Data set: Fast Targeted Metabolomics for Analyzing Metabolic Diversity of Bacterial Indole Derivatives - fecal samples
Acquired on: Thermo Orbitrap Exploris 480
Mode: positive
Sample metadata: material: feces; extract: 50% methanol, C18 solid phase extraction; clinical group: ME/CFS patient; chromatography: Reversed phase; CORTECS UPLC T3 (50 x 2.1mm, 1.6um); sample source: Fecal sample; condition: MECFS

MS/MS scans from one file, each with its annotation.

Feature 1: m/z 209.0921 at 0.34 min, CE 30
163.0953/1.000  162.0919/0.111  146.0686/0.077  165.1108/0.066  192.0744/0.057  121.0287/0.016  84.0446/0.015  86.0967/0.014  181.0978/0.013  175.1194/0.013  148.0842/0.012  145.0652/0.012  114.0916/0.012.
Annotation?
Not annotated.

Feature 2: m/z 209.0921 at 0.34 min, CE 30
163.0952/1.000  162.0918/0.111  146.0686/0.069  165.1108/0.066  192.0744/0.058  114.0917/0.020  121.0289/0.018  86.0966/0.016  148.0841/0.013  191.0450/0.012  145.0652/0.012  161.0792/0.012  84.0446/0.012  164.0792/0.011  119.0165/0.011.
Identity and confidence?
Unassigned.

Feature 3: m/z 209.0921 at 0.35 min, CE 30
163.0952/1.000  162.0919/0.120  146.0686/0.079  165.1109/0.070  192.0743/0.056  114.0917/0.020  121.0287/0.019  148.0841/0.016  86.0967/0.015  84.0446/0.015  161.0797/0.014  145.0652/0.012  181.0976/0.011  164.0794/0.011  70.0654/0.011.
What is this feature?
Unassigned.

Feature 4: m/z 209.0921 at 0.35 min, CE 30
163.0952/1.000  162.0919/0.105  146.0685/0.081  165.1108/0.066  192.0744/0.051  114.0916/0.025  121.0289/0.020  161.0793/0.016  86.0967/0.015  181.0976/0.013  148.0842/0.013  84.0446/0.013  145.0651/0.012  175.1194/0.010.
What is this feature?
Unassigned.

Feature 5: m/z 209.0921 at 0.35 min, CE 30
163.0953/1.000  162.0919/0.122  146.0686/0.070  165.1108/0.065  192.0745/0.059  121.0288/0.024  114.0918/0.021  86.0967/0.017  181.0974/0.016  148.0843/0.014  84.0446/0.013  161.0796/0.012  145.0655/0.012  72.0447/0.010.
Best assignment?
Unassigned.

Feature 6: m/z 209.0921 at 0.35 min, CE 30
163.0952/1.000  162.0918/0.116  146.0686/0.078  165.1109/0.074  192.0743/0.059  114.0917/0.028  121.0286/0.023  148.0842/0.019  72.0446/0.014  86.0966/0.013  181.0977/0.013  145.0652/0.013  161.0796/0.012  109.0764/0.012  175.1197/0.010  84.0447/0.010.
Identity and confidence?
Unassigned.

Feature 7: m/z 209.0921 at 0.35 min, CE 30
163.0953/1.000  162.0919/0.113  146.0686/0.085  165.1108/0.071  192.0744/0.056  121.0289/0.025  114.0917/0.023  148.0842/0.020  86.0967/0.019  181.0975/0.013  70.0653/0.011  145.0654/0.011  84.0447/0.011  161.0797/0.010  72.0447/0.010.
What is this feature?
No confident match or formula.

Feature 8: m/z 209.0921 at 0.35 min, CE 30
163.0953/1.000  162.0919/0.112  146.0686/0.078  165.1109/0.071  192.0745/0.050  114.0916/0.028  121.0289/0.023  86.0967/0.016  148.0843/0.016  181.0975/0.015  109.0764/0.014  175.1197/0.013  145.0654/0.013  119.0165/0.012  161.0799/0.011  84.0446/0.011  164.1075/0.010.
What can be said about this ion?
No annotation.

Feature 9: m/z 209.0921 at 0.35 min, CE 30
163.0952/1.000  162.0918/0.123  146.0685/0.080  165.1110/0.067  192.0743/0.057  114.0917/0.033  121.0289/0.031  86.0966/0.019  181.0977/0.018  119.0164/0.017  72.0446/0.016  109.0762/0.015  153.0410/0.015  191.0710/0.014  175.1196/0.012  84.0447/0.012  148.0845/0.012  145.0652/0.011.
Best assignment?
Not annotated.

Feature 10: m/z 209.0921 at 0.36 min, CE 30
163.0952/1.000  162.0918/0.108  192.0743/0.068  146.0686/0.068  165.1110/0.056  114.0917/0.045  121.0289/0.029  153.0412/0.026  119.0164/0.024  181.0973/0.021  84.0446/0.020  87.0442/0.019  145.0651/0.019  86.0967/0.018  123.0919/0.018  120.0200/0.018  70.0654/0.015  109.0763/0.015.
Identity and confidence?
Unassigned.

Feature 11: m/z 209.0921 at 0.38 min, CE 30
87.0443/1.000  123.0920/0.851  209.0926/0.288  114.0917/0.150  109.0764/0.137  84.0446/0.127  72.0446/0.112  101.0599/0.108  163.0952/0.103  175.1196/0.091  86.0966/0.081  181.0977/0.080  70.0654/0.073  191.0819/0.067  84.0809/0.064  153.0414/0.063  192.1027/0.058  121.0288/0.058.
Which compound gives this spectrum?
Assigned ions: 123.0920 C7H11N2+, 87.0443 C4H7O2+. C10H13N2O3+; most likely C10H12N2O3 as [M+H]+. No structure assigned. (p = 0.74)

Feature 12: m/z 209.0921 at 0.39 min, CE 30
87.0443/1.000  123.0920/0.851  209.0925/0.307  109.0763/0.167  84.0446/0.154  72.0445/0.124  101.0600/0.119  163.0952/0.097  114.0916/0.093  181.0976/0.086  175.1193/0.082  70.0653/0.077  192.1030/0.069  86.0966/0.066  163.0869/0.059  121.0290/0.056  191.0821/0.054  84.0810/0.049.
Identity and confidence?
Fragment formulas: 123.0920 C7H11N2+, 87.0443 C4H7O2+. C10H13N2O3+; most likely C10H12N2O3 as [M+H]+. No structure assigned. (p = 0.74)

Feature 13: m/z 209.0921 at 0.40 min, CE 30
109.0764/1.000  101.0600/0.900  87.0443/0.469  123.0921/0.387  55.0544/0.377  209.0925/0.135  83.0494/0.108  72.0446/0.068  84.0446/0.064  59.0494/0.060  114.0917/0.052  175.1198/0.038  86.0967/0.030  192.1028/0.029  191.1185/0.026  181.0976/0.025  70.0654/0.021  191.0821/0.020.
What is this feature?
Assigned ions: 123.0921 C7H11N2+, 109.0764 C6H9N2+, 101.0600 C5H9O2+, 87.0443 C4H7O2+, 83.0494 C5H7O+, 55.0544 C4H7+. Formula only (level 4): C10H12N2O3, [M+H]+.

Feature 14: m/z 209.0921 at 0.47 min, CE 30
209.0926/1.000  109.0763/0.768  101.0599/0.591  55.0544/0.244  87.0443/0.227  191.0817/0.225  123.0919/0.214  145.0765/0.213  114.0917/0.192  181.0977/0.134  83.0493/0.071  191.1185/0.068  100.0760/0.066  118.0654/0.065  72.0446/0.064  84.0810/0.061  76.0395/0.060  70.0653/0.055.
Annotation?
Fragments: 109.0763 C6H9N2+, 101.0599 C5H9O2+, 55.0544 C4H7+. C10H13N2O3+; most likely C10H12N2O3 as [M+H]+. No structure assigned. (p = 0.82)

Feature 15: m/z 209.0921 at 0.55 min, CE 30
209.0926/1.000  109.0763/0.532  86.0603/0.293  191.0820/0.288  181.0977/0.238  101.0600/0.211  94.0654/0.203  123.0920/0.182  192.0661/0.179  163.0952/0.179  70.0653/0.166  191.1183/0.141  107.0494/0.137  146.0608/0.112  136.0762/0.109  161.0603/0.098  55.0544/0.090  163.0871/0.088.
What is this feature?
Peaks explained: 109.0763 C6H9N2+, 86.0603 C4H8NO+. Ion formula C10H13N2O3+; adduct and structure open. (p = 0.91)

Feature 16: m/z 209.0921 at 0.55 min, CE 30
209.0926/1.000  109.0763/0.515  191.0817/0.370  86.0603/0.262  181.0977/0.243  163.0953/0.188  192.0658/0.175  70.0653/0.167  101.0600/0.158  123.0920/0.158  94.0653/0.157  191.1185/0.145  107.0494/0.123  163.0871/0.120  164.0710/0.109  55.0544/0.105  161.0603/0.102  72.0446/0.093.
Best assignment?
Peaks explained: 191.0817 C10H11N2O2+, 109.0763 C6H9N2+, 86.0603 C4H8NO+. Ion formula C10H13N2O3+; adduct and structure open. (p = 0.92)

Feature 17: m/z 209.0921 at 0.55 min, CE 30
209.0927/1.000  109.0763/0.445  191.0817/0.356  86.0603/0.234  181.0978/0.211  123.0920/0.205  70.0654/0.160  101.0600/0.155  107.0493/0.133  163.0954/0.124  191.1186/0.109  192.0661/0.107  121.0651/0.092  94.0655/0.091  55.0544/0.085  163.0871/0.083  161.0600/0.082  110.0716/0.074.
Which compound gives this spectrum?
Main product ions: 191.0817 C10H11N2O2+, 109.0763 C6H9N2+. Ion formula C10H13N2O3+; adduct and structure open. (p = 0.92)

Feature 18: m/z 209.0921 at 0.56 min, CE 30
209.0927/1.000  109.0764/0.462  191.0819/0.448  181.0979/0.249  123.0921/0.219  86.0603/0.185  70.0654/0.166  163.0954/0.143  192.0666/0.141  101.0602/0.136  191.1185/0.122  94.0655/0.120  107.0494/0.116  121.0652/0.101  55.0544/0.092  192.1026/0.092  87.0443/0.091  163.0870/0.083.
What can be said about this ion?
Tentative composition C10H13N2O3+. (p = 0.85)

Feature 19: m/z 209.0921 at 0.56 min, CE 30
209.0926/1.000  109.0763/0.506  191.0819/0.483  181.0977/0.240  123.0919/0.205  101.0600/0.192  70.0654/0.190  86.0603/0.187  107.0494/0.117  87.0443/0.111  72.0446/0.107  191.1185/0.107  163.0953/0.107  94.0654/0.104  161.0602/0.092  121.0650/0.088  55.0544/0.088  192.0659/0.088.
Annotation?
Assigned ions: 191.0819 C10H11N2O2+, 181.0977 C9H13N2O2+, 123.0919 C7H11N2+, 109.0763 C6H9N2+, 101.0600 C5H9O2+, 70.0654 C4H8N+. Tentative composition C10H13N2O3+. (p = 0.85)

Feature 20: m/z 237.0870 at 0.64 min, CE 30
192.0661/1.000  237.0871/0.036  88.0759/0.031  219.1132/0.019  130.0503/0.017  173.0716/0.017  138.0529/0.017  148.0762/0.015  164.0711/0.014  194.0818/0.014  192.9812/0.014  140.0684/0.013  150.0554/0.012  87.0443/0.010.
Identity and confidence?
Unassigned.

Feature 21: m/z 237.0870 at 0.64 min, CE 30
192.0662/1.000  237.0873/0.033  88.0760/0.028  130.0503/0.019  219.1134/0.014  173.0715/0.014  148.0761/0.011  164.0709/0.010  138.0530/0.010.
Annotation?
Unknown.

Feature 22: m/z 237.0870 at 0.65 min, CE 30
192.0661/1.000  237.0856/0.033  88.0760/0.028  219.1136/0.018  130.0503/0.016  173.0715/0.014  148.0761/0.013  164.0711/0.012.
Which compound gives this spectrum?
No annotation.

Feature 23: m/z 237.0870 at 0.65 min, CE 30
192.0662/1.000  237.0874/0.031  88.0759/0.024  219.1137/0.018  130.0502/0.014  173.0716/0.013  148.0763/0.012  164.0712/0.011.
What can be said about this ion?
Not annotated.

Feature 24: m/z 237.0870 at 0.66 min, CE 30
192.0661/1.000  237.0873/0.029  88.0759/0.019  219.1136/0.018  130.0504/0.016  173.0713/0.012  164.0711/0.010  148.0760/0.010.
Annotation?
Unassigned.

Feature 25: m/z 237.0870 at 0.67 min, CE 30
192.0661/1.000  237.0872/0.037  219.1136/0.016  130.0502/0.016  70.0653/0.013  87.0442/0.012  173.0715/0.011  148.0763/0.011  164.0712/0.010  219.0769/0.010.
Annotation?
No annotation.

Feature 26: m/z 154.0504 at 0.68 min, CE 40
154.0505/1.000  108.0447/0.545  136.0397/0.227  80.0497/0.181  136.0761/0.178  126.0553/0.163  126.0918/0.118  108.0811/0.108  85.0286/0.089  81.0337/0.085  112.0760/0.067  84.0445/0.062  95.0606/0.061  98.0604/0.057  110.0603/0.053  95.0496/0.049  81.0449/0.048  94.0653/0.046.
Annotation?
Main product ions: 136.0397 C7H6NO2+, 108.0447 C6H6NO+, 80.0497 C5H6N+. C7H8NO3+; most likely C7H7NO3 as [M+H]+. No structure assigned. (p = 0.79).
Candidates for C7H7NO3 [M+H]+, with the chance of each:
- 0.12 5-Aminosalicylic acid, Nc1ccc(O)c(C(=O)O)c1
- 0.88 other

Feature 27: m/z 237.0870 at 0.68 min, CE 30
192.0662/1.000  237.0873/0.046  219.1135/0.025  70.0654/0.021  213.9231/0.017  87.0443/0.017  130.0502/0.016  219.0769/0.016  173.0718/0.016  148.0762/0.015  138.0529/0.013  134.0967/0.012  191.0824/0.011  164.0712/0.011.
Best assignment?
Unassigned.

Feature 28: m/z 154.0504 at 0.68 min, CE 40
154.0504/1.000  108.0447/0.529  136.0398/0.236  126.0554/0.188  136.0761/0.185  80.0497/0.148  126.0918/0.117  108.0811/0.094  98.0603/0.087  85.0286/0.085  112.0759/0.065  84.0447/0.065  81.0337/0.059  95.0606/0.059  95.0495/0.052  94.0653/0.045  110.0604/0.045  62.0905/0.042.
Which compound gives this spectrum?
Assigned ions: 136.0398 C7H6NO2+, 126.0554 C6H8NO2+, 108.0447 C6H6NO+. C7H8NO3+; most likely C7H7NO3 as [M+H]+. No structure assigned. (p = 0.79).
Candidates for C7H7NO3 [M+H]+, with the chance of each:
- 0.12 5-Aminosalicylic acid, Nc1ccc(O)c(C(=O)O)c1
- 0.88 other

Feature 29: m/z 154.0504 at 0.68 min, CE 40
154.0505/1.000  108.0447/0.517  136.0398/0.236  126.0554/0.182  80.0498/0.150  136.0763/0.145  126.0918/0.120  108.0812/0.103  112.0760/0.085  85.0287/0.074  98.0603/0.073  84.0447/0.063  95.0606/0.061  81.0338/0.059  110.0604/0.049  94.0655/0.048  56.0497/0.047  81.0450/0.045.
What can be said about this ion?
Peaks explained: 136.0398 C7H6NO2+, 126.0554 C6H8NO2+, 108.0447 C6H6NO+, 98.0603 C5H8NO+, 85.0287 C4H5O2+, 80.0498 C5H6N+. C7H8NO3+; most likely C7H7NO3 as [M+H]+. No structure assigned. (p = 0.79).
Candidates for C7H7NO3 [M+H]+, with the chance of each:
- 0.12 5-Aminosalicylic acid, Nc1ccc(O)c(C(=O)O)c1
- 0.88 other
